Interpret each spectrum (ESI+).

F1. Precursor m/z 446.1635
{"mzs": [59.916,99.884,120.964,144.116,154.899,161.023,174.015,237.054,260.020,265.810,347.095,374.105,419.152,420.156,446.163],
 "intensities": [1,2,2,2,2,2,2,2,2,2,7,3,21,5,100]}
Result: Likely formula C17H29NO11 ([M+Na]+, ion C17H29NNaO11+). Class: Organooxygen compounds. Another ion of the same compound would help confirm this. Confidence 0.93. It comes off at 0.7 min.
Peak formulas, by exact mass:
- 446.163: precursor
- 419.152: C16H28NaO11+ (HCN lost)
- 374.105: C13H21NNaO10+ (C4H8O lost)
- 347.095: C12H20NaO10+ (C5H9NO lost)
- 161.023: C9H5O3+

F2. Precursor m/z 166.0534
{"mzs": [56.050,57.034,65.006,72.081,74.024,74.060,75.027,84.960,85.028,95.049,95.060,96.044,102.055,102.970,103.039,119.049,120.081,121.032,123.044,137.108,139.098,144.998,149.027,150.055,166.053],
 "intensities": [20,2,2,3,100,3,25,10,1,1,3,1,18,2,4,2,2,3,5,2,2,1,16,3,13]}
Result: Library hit: Methionine sulfoxide; C5H11NO3S; [M+H]+; CS(=O)CCC(N)C(=O)O. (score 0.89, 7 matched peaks). It comes off at 0.3 min.
Peak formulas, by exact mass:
- 166.053: precursor
- 149.027: C5H9O3S+ (NH3 lost)
- 121.032: C4H9O2S+ (CH3NO lost)
- 102.055: C4H8NO2+ (CH4OS lost)
- 74.060: C3H8NO+ (C2H4O2S lost)
- 74.024: C2H4NO2+ (C3H8OS lost)
- 56.050: C3H6N+

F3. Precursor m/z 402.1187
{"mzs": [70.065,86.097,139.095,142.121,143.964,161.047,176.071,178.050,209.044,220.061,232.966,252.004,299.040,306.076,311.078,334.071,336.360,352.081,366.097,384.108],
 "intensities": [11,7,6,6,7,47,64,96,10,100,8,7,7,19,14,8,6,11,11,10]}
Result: Tentative composition C20H20NO8+. Confidence 0.55. It comes off at 1.6 min.
Peak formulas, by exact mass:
- 384.108: C20H18NO7+ (H2O lost)
- 366.097: C20H16NO6+ (2 H2O lost)
- 352.081: C19H14NO6+ (CH6O2 lost)
- 334.071: C19H12NO5+ (CH8O3 lost)
- 311.078: C17H13NO5+•
- 306.076: C18H12NO4+ (C2H8O4 lost)
- 220.061: C11H10NO4+
- 209.044: C10H9O5+
- 178.050: C9H8NO3+
- 176.071: C10H10NO2+
- 161.047: C9H7NO2+•
- 86.097: C5H12N+
- 70.065: C4H8N+

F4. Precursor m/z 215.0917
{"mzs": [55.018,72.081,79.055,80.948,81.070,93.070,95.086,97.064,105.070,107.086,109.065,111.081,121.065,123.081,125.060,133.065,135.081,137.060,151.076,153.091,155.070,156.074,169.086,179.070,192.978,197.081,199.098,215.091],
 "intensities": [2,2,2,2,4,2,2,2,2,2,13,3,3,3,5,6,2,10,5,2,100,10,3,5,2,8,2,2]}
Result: Likely formula C10H14O5 ([M+H]+, ion C10H15O5+). Confidence 0.97. It comes off at 1.4 min.
Peak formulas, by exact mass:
- 215.091: precursor
- 197.081: C10H13O4+ (H2O lost)
- 179.070: C10H11O3+ (2 H2O lost)
- 155.070: C8H11O3+ (C2H4O2 lost)
- 151.076: C9H11O2+ (CH2O2 + H2O lost)
- 137.060: C8H9O2+ (C2H6O3 lost)
- 133.065: C9H9O+ (CH6O4 lost)
- 125.060: C7H9O2+ (C3H6O3 lost)
- 109.065: C7H9O+
- 81.070: C6H9+

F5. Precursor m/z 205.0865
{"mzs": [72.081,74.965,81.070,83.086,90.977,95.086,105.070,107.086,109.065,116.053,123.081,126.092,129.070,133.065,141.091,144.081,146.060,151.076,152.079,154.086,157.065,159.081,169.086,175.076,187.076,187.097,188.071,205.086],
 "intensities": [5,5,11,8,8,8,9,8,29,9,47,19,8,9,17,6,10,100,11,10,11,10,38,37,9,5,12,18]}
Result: Ion formula C12H13O3+; adduct and structure open. Confidence 0.93. It comes off at 2.2 min.
Peak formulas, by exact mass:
- 205.086: precursor
- 187.076: C12H11O2+ (H2O lost)
- 175.076: C11H11O2+ (CH2O lost)
- 159.081: C11H11O+ (CH2O2 lost)
- 157.065: C11H9O+ (CH4O2 lost)
- 151.076: C9H11O2+ (C3H2O lost)
- 133.065: C9H9O+ (C3H4O2 lost)
- 129.070: C10H9+ (C2H4O3 lost)
- 123.081: C8H11O+ (C4H2O2 lost)
- 109.065: C7H9O+ (C5H4O2 lost)
- 107.086: C8H11+ (C4H2O3 lost)
- 105.070: C8H9+
- 81.070: C6H9+

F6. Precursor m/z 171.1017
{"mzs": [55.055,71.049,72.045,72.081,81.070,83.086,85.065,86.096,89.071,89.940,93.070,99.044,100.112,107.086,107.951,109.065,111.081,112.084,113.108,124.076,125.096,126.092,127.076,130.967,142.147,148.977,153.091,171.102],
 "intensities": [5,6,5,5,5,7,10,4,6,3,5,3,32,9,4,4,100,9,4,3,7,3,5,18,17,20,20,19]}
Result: Likely formula C9H14O3 ([M+H]+, ion C9H15O3+). Confidence 0.93. It comes off at 0.7 min.
Peak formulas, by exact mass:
- 171.102: precursor
- 153.091: C9H13O2+ (H2O lost)
- 127.076: C7H11O2+ (C2H4O lost)
- 125.096: C8H13O+ (CH2O2 lost)
- 111.081: C7H11O+ (C2H4O2 lost)
- 107.086: C8H11+ (CH2O2 + H2O lost)
- 93.070: C7H9+ (C2H6O3 lost)
- 85.065: C5H9O+ (C4H6O2 lost)
- 83.086: C6H11+ (C3H4O3 lost)
- 81.070: C6H9+ (C3H6O3 lost)
- 71.049: C4H7O+
- 55.055: C4H7+

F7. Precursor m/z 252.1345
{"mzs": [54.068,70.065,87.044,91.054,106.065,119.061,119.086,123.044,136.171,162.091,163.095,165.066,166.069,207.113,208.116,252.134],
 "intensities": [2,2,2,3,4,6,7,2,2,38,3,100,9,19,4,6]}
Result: Tentative composition C12H18N3O3+. Another ion of the same compound would help confirm this. Confidence 0.79. It comes off at 1.9 min.
Peak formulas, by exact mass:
- 252.134: precursor
- 207.113: C11H15N2O2+ (CH3NO lost)
- 165.066: C8H9N2O2+ (C4H9NO lost)
- 162.091: C10H12NO+ (C2H6N2O2 lost)
- 119.086: C9H11+
- 119.061: C7H7N2+
- 106.065: C7H8N+

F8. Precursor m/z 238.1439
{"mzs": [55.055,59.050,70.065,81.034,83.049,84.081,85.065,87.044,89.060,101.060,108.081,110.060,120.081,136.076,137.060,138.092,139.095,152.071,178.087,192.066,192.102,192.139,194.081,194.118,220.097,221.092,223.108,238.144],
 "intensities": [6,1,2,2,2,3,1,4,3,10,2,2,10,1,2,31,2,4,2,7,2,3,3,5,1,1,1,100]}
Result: Likely formula C13H19NO3 ([M+H]+, ion C13H20NO3+). Confidence 0.73. It comes off at 0.5 min.
Peak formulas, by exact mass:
- 238.144: precursor
- 194.118: C11H16NO2+ (C2H4O lost)
- 194.081: C10H12NO3+ (C3H8 lost)
- 192.139: C12H18NO+ (CH2O2 lost)
- 192.102: C11H14NO2+ (C2H6O lost)
- 178.087: C10H12NO2+ (C3H8O lost)
- 152.071: C8H10NO2+ (C5H10O lost)
- 138.092: C8H12NO+
- 137.060: C8H9O2+
- 136.076: C8H10NO+
- 120.081: C8H10N+
- 110.060: C6H8NO+
- 108.081: C7H10N+
- 101.060: C5H9O2+
- 87.044: C4H7O2+
- 85.065: C5H9O+
- 84.081: C5H10N+
- 83.049: C5H7O+
- 81.034: C5H5O+
- 70.065: C4H8N+
- 59.050: C3H7O+
- 55.055: C4H7+

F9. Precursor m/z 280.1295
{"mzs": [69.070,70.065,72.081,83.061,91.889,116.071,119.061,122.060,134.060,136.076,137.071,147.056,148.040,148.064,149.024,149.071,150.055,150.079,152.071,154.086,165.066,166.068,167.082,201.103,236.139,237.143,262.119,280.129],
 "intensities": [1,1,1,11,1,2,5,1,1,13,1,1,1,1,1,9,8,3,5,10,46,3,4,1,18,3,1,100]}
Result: Tentative composition C13H18N3O4+. Another ion of the same compound would help confirm this. Confidence 0.75. It comes off at 2.2 min.
Peak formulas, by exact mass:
- 280.129: precursor
- 236.139: C12H18N3O2+ (CO2 lost)
- 167.082: C8H11N2O2+
- 165.066: C8H9N2O2+
- 154.086: C8H12NO2+
- 152.071: C8H10NO2+
- 150.055: C8H8NO2+
- 149.071: C8H9N2O+
- 136.076: C8H10NO+
- 119.061: C7H7N2+
- 83.061: C4H7N2+

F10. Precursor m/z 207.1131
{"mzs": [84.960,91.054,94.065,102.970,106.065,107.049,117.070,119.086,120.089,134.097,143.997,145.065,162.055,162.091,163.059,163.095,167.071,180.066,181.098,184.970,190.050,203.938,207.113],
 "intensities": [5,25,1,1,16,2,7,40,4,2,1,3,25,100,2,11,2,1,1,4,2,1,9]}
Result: Level 2: Phenylethylmalonamide | C11H14N2O2 | [M+H]+ | CCC(C(N)=O)(C(N)=O)c1ccccc1. Belongs to Benzene and substituted derivatives. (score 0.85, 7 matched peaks). It comes off at 2.0 min.
Peak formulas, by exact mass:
- 207.113: precursor
- 162.091: C10H12NO+ (CH3NO lost)
- 145.065: C10H9O+ (CH6N2O lost)
- 134.097: C9H12N+ (C2H3NO2 lost)
- 119.086: C9H11+ (C2H4N2O2 lost)
- 117.070: C9H9+ (C2H6N2O2 lost)
- 106.065: C7H8N+
- 91.054: C7H7+

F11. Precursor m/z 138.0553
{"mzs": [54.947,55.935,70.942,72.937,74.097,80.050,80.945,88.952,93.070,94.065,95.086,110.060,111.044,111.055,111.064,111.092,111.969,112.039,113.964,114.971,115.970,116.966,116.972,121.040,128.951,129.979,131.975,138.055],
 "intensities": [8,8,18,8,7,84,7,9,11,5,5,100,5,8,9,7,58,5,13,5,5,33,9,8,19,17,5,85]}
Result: Ion formula C7H8NO2+; adduct and structure open. Confidence 0.96. It comes off at 0.6 min.
Peak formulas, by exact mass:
- 138.055: precursor
- 112.039: C5H6NO2+ (C2H2 lost)
- 111.044: C6H7O2+ (HCN lost)
- 110.060: C6H8NO+ (CO lost)
- 94.065: C6H8N+ (CO2 lost)
- 80.050: C5H6N+ (C2H2O2 lost)

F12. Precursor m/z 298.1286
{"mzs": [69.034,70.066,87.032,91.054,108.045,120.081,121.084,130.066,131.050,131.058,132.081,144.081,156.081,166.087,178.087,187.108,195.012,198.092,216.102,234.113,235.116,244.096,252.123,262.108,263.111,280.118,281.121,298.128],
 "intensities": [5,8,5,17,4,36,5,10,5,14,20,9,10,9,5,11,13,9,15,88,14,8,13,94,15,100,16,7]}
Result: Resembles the [M+H]+ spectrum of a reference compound (O=CC(NC(Cc1ccccc1)C(=O)O)C(O)C(O)C(O)CO, m/z 328.1391); the precursor differs by -CH2O. So [M+H]+ of C14H19NO6. The link is tentative. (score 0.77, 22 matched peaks). It comes off at 0.6 min.
Peak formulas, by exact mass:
- 298.128: precursor
- 280.118: C14H18NO5+ (H2O lost)
- 262.108: C14H16NO4+ (2 H2O lost)
- 252.123: C13H18NO4+ (CH2O2 lost)
- 244.096: C14H14NO3+ (3 H2O lost)
- 234.113: C13H16NO3+ (CH2O2 + H2O lost)
- 216.102: C13H14NO2+ (CH6O4 lost)
- 198.092: C13H12NO+
- 178.087: C10H12NO2+
- 166.087: C9H12NO2+
- 156.081: C11H10N+
- 144.081: C10H10N+
- 132.081: C9H10N+
- 131.050: C9H7O+
- 130.066: C9H8N+
- 120.081: C8H10N+
- 91.054: C7H7+
- 69.034: C4H5O+

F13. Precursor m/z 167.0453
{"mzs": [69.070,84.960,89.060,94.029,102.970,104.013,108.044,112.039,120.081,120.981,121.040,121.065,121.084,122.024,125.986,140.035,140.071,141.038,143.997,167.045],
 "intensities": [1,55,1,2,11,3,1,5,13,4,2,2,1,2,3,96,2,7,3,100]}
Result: Likely formula C7H6N2O3 ([M+H]+, ion C7H7N2O3+). Class: Pyridines and derivatives. Confidence 0.99. It comes off at 0.8 min.
Peak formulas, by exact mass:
- 167.045: precursor
- 140.035: C6H6NO3+ (HCN lost)
- 112.039: C5H6NO2+ (C2HNO lost)
Ranked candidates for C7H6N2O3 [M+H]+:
- 6-carbamoylpyridine-2-carboxylic acid, NC(=O)c1cccc(C(=O)O)n1 12%
- 2-carbamoylpyridine-4-carboxylic acid, NC(=O)c1cc(C(=O)O)ccn1 8%
- not listed 80%

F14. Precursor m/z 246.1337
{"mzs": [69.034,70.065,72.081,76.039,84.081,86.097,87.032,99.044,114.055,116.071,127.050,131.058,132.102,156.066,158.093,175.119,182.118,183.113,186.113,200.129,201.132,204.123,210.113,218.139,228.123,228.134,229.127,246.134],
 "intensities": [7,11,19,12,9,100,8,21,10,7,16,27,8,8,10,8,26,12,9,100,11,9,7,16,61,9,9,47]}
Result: Ion formula C11H20NO5+; adduct and structure open. Class: Carboxylic acids and derivatives. Confidence 1.00. It comes off at 0.4 min.
Peak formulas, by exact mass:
- 246.134: precursor
- 228.123: C11H18NO4+ (H2O lost)
- 218.139: C10H20NO4+ (CO lost)
- 210.113: C11H16NO3+ (2 H2O lost)
- 204.123: C9H18NO4+ (C2H2O lost)
- 200.129: C10H18NO3+ (CH2O2 lost)
- 186.113: C9H16NO3+ (C2H4O2 lost)
- 182.118: C10H16NO2+ (CH2O2 + H2O lost)
- 156.066: C7H10NO3+ (C4H10O2 lost)
- 132.102: C6H14NO2+
- 116.071: C5H10NO2+
- 114.055: C5H8NO2+
- 99.044: C5H7O2+
- 86.097: C5H12N+
- 84.081: C5H10N+
- 76.039: C2H6NO2+
- 72.081: C4H10N+
- 70.065: C4H8N+
- 69.034: C4H5O+

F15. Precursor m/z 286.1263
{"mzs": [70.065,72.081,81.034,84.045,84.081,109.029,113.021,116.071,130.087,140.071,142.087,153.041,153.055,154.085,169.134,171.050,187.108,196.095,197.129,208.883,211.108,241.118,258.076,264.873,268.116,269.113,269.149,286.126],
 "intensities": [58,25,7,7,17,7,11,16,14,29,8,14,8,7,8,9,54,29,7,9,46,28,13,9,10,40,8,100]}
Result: Ion formula C11H21NNaO6+; adduct and structure open. Another ion of the same compound would help confirm this. Confidence 0.93. It comes off at 0.4 min.
Peak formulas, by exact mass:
- 286.126: precursor
- 268.116: C11H19NNaO5+ (H2O lost)
- 196.095: C8H15NNaO3+ (C3H6O3 lost)
- 154.085: C6H13NNaO2+
- 153.055: C8H9O3+
- 142.087: C7H12NO2+
- 140.071: C7H10NO2+
- 130.087: C6H12NO2+
- 116.071: C5H10NO2+
- 113.021: C3H6NaO3+
- 109.029: C6H5O2+
- 84.081: C5H10N+
- 84.045: C4H6NO+
- 81.034: C5H5O+
- 72.081: C4H10N+
- 70.065: C4H8N+

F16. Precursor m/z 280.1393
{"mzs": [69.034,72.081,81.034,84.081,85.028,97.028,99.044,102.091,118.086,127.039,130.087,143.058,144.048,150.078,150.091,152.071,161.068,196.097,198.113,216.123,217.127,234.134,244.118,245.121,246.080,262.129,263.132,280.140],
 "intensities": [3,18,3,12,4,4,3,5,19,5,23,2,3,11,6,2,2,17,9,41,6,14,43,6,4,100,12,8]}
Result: Likely formula C11H21NO7 ([M+H]+, ion C11H22NO7+). Class: Carboxylic acids and derivatives. Confidence 0.99. It comes off at 0.3 min.
Peak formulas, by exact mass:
- 280.140: precursor
- 262.129: C11H20NO6+ (H2O lost)
- 244.118: C11H18NO5+ (2 H2O lost)
- 234.134: C10H20NO5+ (CH2O2 lost)
- 216.123: C10H18NO4+ (CH2O2 + H2O lost)
- 198.113: C10H16NO3+ (CH6O4 lost)
- 196.097: C10H14NO3+ (CH8O4 lost)
- 150.091: C9H12NO+
- 130.087: C6H12NO2+
- 127.039: C6H7O3+
- 118.086: C5H12NO2+
- 102.091: C5H12NO+
- 85.028: C4H5O2+
- 84.081: C5H10N+
- 72.081: C4H10N+
Ranked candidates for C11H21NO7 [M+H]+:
- N-(1-Deoxy-1-fructosyl)valine, CC(C)C(NCC1(O)OC(CO)C(O)C1O)C(=O)O 16%
- CC(C)C(NCC(=O)C(O)C(O)C(O)CO)C(=O)O 8%
- N-(1-deoxy-fructopyranos-1-yl)-valine betaine, CC(C)C(NCC1(O)OCC(O)C(O)C1O)C(=O)O 7%
- not listed 69%

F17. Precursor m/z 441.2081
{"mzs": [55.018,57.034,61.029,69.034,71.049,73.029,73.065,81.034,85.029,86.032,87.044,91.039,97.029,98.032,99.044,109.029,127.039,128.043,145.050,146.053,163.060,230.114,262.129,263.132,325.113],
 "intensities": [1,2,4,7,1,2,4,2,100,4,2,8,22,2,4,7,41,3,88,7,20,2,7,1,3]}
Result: Likely formula C17H29NO11 ([M+NH4]+, ion C17H33N2O11+). Class: Organooxygen compounds. Confidence 0.99. It comes off at 0.7 min.
Peak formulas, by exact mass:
- 262.129: C11H20NO6+
- 163.060: C6H11O5+
- 145.050: C6H9O4+
- 127.039: C6H7O3+
- 109.029: C6H5O2+
- 97.029: C5H5O2+
- 91.039: C3H7O3+
- 85.029: C4H5O2+
- 73.065: C4H9O+
- 69.034: C4H5O+
Ranked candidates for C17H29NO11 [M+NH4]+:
- Neolinustatin, CCC(C)(C#N)OC1OC(COC2OC(CO)C(O)C(O)C2O)C(O)C(O)C1O 15%
- not listed 85%

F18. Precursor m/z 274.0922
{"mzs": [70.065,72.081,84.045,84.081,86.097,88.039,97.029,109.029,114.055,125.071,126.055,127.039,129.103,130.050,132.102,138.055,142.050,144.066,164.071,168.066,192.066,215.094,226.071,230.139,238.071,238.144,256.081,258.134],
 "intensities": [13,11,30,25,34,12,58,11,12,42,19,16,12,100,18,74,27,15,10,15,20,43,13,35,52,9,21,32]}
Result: Tentative composition C11H16NO7+. Confidence 0.81. It comes off at 0.3 min.
Peak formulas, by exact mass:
- 256.081: C11H14NO6+ (H2O lost)
- 238.071: C11H12NO5+ (2 H2O lost)
- 226.071: C10H12NO5+ (CH4O2 lost)
- 192.066: C10H10NO3+ (CH6O4 lost)
- 168.066: C8H10NO3+
- 164.071: C9H10NO2+
- 144.066: C6H10NO3+
- 142.050: C6H8NO3+
- 138.055: C7H8NO2+
- 130.050: C5H8NO3+
- 127.039: C6H7O3+
- 126.055: C6H8NO2+
- 114.055: C5H8NO2+
- 109.029: C6H5O2+
- 97.029: C5H5O2+
- 88.039: C3H6NO2+
- 86.097: C5H12N+
- 84.081: C5H10N+
- 84.045: C4H6NO+
- 72.081: C4H10N+
- 70.065: C4H8N+

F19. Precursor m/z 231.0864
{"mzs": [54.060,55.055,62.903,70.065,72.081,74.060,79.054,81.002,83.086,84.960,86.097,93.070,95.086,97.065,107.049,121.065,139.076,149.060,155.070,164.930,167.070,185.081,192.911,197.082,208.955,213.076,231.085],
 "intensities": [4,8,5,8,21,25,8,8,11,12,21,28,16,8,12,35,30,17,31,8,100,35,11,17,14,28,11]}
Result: Ion C10H15O6+; neutral C10H14O6, RDBE 4; structure open. It comes off at 1.4 min.
Peak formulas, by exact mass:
- 231.085: precursor
- 213.076: C10H13O5+ (H2O lost)
- 185.081: C9H13O4+ (CH2O2 lost)
- 167.070: C9H11O3+ (CH2O2 + H2O lost)
- 155.070: C8H11O3+ (C2H4O3 lost)
- 149.060: C9H9O2+ (CH6O4 lost)
- 139.076: C8H11O2+ (C2H4O4 lost)
- 121.065: C8H9O+
- 107.049: C7H7O+
- 97.065: C6H9O+
- 95.086: C7H11+
- 93.070: C7H9+
- 83.086: C6H11+
- 79.054: C6H7+
- 55.055: C4H7+

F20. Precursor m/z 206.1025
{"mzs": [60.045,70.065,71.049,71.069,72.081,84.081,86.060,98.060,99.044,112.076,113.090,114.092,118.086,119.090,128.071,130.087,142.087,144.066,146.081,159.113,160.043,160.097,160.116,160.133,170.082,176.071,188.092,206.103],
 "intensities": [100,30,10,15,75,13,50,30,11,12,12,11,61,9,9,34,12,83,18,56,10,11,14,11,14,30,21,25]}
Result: Likely formula C8H15NO5 ([M+H]+, ion C8H16NO5+). Confidence 0.86. It comes off at 0.3 min.
Peak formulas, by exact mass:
- 206.103: precursor
- 188.092: C8H14NO4+ (H2O lost)
- 170.082: C8H12NO3+ (2 H2O lost)
- 160.097: C7H14NO3+ (CH2O2 lost)
- 146.081: C6H12NO3+ (C2H4O2 lost)
- 144.066: C6H10NO3+ (C2H6O2 lost)
- 142.087: C7H12NO2+ (CH2O2 + H2O lost)
- 130.087: C6H12NO2+ (C2H4O3 lost)
- 128.071: C6H10NO2+ (C2H6O3 lost)
- 118.086: C5H12NO2+ (C3H4O3 lost)
- 114.092: C6H12NO+ (C2H4O4 lost)
- 112.076: C6H10NO+ (C2H6O4 lost)
- 99.044: C5H7O2+
- 98.060: C5H8NO+
- 86.060: C4H8NO+
- 84.081: C5H10N+
- 72.081: C4H10N+
- 71.049: C4H7O+
- 70.065: C4H8N+
- 60.045: C2H6NO+
Ranked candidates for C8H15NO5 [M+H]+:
- 2-(Acetylamino)-2,6-Dideoxy-Alpha-Galactopyranose, CC(=O)NC1C(O)OC(C)C(O)C1O 19%
- CC(CO)NC(CCC(=O)O)C(=O)O 8%
- N-(3,4,5-trihydroxy-6-methyloxan-2-yl)acetamide, CC(=O)NC1OC(C)C(O)C(O)C1O 3%
- 4-acetamido-4,6-dideoxy-galactose, CC(=O)NC1C(C)OC(O)C(O)C1O 3%
- not listed 67%

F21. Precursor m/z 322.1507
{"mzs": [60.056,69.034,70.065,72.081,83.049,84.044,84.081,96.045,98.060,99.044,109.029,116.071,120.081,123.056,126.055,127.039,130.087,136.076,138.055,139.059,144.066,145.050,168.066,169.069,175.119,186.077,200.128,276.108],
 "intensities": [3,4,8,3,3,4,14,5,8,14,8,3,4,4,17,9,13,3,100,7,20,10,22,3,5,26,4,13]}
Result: Likely formula C13H23NO8 ([M+H]+, ion C13H24NO8+). Class: Organooxygen compounds. Confidence 0.94. It comes off at 0.5 min.
Peak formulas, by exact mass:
- 276.108: C11H18NO7+ (C2H6O lost)
- 186.077: C8H12NO4+
- 168.066: C8H10NO3+
- 145.050: C6H9O4+
- 144.066: C6H10NO3+
- 138.055: C7H8NO2+
- 130.087: C6H12NO2+
- 127.039: C6H7O3+
- 126.055: C6H8NO2+
- 120.081: C8H10N+
- 109.029: C6H5O2+
- 99.044: C5H7O2+
- 98.060: C5H8NO+
- 96.045: C5H6NO+
- 84.081: C5H10N+
- 84.044: C4H6NO+
- 70.065: C4H8N+

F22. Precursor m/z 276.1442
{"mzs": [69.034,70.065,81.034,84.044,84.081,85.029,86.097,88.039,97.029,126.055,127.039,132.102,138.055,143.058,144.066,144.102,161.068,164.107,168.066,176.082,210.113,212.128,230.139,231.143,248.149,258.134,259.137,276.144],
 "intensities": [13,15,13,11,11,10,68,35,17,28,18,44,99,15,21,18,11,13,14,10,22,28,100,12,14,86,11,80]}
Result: Ion formula C12H22NO6+; adduct and structure open. Class: Carboxylic acids and derivatives. Confidence 1.00. It comes off at 0.4 min.
Peak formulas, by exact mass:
- 276.144: precursor
- 258.134: C12H20NO5+ (H2O lost)
- 248.149: C11H22NO5+ (CO lost)
- 230.139: C11H20NO4+ (CH2O2 lost)
- 212.128: C11H18NO3+ (CH2O2 + H2O lost)
- 210.113: C11H16NO3+ (CH6O3 lost)
- 164.107: C10H14NO+
- 144.102: C7H14NO2+
- 144.066: C6H10NO3+
- 138.055: C7H8NO2+
- 132.102: C6H14NO2+
- 127.039: C6H7O3+
- 126.055: C6H8NO2+
- 97.029: C5H5O2+
- 88.039: C3H6NO2+
- 86.097: C5H12N+
- 85.029: C4H5O2+
- 84.081: C5H10N+
- 84.044: C4H6NO+
- 81.034: C5H5O+
- 70.065: C4H8N+
- 69.034: C4H5O+
